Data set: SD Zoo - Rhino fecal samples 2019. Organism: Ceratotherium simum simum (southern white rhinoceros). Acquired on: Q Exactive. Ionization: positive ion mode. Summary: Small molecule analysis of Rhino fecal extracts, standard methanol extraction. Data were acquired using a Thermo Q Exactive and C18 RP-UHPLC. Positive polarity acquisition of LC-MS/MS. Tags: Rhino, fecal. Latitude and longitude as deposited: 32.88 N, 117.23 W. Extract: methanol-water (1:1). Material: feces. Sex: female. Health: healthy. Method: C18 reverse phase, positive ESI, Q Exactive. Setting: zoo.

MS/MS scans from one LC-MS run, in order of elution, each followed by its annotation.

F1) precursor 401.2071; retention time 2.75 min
70.065 / 8 C4H8N+
72.081 / 100 C4H10N+
86.096 / 8 C5H12N+
91.926 / 5
136.832 / 5
171.845 / 4
267.101 / 23 C17H15O3+
294.113 / 6
295.096 / 13
338.174 / 22 C21H24NO3+
355.202 / 11 C21H27N2O3+
366.171 / 8 C22H24NO4+
383.196 / 6 C22H27N2O4+
384.181 / 21 C22H26NO5+
401.207 / 74 precursor
Best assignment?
Likely formula C22H28N2O5 ([M+H]+, ion C22H29N2O5+). (p = 0.94)

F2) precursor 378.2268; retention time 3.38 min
67.054 / 2 C5H7+
85.065 / 9 C5H9O+
85.874 / 1
165.069 / 2 C13H9+
230.154 / 16 C15H20NO+
248.164 / 5 C15H22NO2+
332.222 / 16 C20H30NO3+
378.228 / 100 precursor
Which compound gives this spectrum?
The ion is C21H32NO5+. (p = 0.99)

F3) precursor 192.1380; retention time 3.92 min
71.049 / 6 C4H7O+
105.070 / 100 C8H9+
106.073 / 3
122.096 / 67 C8H12N+
133.064 / 5
145.101 / 3
192.138 / 21 precursor
What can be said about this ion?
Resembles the [M+H]+ spectrum of Phenylethylamide 219.2 (CCCCCC(=O)NCCc1ccccc1, m/z 220.1696); the precursor differs by -C2H4. (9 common, 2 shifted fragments) That gives C12H17NO ([M+H]+).
